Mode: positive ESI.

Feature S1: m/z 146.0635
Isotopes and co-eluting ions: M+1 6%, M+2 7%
[50.0462, 18]  [55.0547, 86][C4H7+ (C2H5NOS lost)]  [57.9861, 17]  [61.0110, 41][C2H5S+ (C4H7NO lost)]  [82.0653, 73][C5H8N+ (CH4OS lost)]  [87.0266, 40][C4H7S+ (C2H5NO lost)]  [98.0603, 35][C5H8NO+ (CH4S lost)]  [101.0426, 30][C5H9S+ (CH3NO lost)]  [122.9701, 18]  [146.0635, 100][C6H12NOS+ (precursor)]
Assignment: Composition C6H12NOS+; not identified further. Retention 28 s. CE 30.

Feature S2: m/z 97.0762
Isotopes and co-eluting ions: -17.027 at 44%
[56.0499, 2][C3H6N+ (C2H3N lost)]  [69.0449, 9][C3H5N2+ (C2H4 lost)]  [80.0133, 2]  [82.0525, 5]  [97.0761, 100][C5H9N2+ (precursor)]
Assignment: Composition C5H9N2+; not identified further. Retention 28 s. CE 30.
Chance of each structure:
  2-ethyl-1H-imidazole, CCc1ncc[nH]1 as [M+H]+, p=0.25
  1,3-dimethylimidazolium, Cn1cc[n+](C)c1 as [M]+, p=0.06
  not listed, p=0.69

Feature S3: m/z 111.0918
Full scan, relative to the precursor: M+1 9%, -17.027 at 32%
[55.0548, 1][C4H7+ (C2H4N2 lost)]  [66.9642, 1]  [70.0654, 12][C4H8N+ (C2H3N lost)]  [79.9187, 1]  [83.0604, 1][C4H7N2+ (C2H4 lost)]  [84.0809, 1][C5H10N+ (HCN lost)]  [96.0684, 2]  [111.0918, 100][C6H11N2+ (precursor)]
Assignment: Composition C6H11N2+; not identified further. Retention 28 s. CE 30.

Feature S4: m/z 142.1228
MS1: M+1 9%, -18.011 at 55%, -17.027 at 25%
[70.0652, 100][C4H8N+ (C4H8O lost)]  [83.0855, 62][C6H11+ (C2H5NO lost)]  [83.9559, 61]  [113.9638, 78]
Assignment: Composition C8H16NO+; not identified further. Retention 29 s. CE 30.

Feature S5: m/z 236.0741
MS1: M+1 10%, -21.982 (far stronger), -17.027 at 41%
[109.0708, 8]  [112.8617, 10]  [141.0007, 13][C6H5O2S+ (C6H9N lost)]  [219.0474, 100][C12H11O2S+ (NH3 lost)]
Assignment: Diphenylsulfone, O=S(=O)(c1ccccc1)c1ccccc1; C12H10O2S, [M+NH4]+. No standard was run. Likely class: Benzene and substituted derivatives. Retention 29 s. CE 30.
Chance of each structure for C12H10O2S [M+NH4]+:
  Diphenylsulfone, O=S(=O)(c1ccccc1)c1ccccc1, p=0.94
  not listed, p=0.06

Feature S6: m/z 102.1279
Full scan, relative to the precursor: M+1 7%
[58.0654, 7][C3H8N+ (C3H8 lost)]  [72.0809, 3][C4H10N+ (C2H6 lost)]  [74.0965, 18][C4H12N+ (C2H4 lost)]  [102.1278, 100][C6H16N+ (precursor)]
Assignment: Ion C6H16N+, likely [M+H]+ of C6H15N; structure open. Likely class: Organonitrogen compounds. Retention 29 s. CE 30.
Chance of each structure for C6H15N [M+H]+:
  Triethylamine, CCN(CC)CC, p=0.45
  not listed, p=0.55

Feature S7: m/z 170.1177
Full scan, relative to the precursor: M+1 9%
[55.0546, 32][C4H7+]  [57.0702, 10][C4H9+]  [67.0545, 23][C5H7+]  [79.0543, 28][C6H7+ (C3H9NO2 lost)]  [81.0699, 11][C6H9+ (C3H7NO2 lost)]  [83.0856, 64][C6H11+ (C3H5NO2 lost)]  [86.0602, 12][C4H8NO+ (C5H8O lost)]  [93.0700, 18][C7H9+ (C2H7NO2 lost)]  [97.1013, 100][C7H13+ (C2H3NO2 lost)]  [100.1123, 11][C6H14N+ (C3H2O2 lost)]  [107.0856, 82][C8H11+ (CH5NO2 lost)]  [109.1012, 12][C8H13+ (CH3NO2 lost)]  [124.1123, 42][C8H14N+ (CH2O2 lost)]  [125.0962, 97][C8H13O+ (CH3NO lost)]  [135.0805, 42][C9H11O+ (H2O + NH3 lost)]  [142.1228, 44][C8H16NO+ (CO lost)]  [153.0912, 24][C9H13O2+ (NH3 lost)]  [170.1178, 88][C9H16NO2+ (precursor)]
Assignment: Composition C9H16NO2+; not identified further. Retention 30 s. CE 30.

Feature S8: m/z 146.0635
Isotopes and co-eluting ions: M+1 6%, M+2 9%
[55.0545, 66][C4H7+ (C2H5NOS lost)]  [61.0108, 59][C2H5S+ (C4H7NO lost)]  [82.0650, 28][C5H8N+ (CH4OS lost)]  [87.0262, 56][C4H7S+ (C2H5NO lost)]  [98.0601, 20][C5H8NO+ (CH4S lost)]  [100.0747, 15]  [101.0420, 29][C5H9S+ (CH3NO lost)]  [101.9000, 14]  [121.9661, 16]  [146.0630, 100][C6H12NOS+ (precursor)]
Assignment: Composition C6H12NOS+; not identified further. Retention 31 s. CE 30.

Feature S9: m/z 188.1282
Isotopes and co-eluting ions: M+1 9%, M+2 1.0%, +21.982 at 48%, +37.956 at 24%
[67.0543, 3]  [79.0541, 3]  [83.0857, 8][C6H11+]  [97.1012, 17][C7H13+ (C2H5NO3 lost)]  [107.0856, 20][C8H11+ (CH7NO3 lost)]  [124.1123, 10][C8H14N+ (CH2O2 + H2O lost)]  [125.0962, 31][C8H13O+ (CH5NO2 lost)]  [135.0804, 19][C9H11O+ (2 H2O + NH3 lost)]  [142.1230, 19][C8H16NO+ (CH2O2 lost)]  [152.1069, 6][C9H14NO+ (2 H2O lost)]  [153.0914, 19][C9H13O2+ (H2O + NH3 lost)]  [170.1176, 100][C9H16NO2+ (H2O lost)]  [171.1014, 3]
Assignment: Ion C9H18NO3+, likely [M+H]+ of C9H17NO3; structure open. Likely class: Fatty Acyls. Retention 31 s. CE 30.
Chance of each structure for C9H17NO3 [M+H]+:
  9-amino-9-oxononanoic acid, NC(=O)CCCCCCCC(=O)O, p=0.35
  8-amino-7-oxononanoic acid, CC(N)C(=O)CCCCCC(=O)O, p=0.07
  8-amino-2-methyl-8-oxooctanoic acid, CC(CCCCCC(N)=O)C(=O)O, p=0.05
  not listed, p=0.53

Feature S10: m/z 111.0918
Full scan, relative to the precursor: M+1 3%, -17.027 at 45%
[70.0654, 10][C4H8N+ (C2H3N lost)]  [84.0381, 1]  [96.0683, 2]  [111.0917, 100][C6H11N2+ (precursor)]
Assignment: Composition C6H11N2+; not identified further. Retention 32 s. CE 30.

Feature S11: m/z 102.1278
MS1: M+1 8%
[58.0654, 8][C3H8N+ (C3H8 lost)]  [72.0810, 3][C4H10N+ (C2H6 lost)]  [74.0965, 19][C4H12N+ (C2H4 lost)]  [102.1278, 100][C6H16N+ (precursor)]
Assignment: Ion C6H16N+, likely [M+H]+ of C6H15N; structure open. Likely class: Organonitrogen compounds. Retention 33 s. CE 30.
Chance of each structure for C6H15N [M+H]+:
  Triethylamine, CCN(CC)CC, p=0.45
  not listed, p=0.55

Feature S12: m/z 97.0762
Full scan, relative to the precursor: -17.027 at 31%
[56.0498, 3][C3H6N+ (C2H3N lost)]  [69.0450, 4][C3H5N2+ (C2H4 lost)]  [70.0285, 2]  [82.0527, 4]  [97.0762, 100][C5H9N2+ (precursor)]
Assignment: Composition C5H9N2+; not identified further. Retention 33 s. CE 30.

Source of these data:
Organism or sample type: Arabidopsis thaliana
Acquired on: Thermo Q Exactive HF hybrid Orbitrap
Method: HILIC amide, positive mode
Material: plant tissue
Study: Arabidopsis Nit1 knockout metabolomics
Repository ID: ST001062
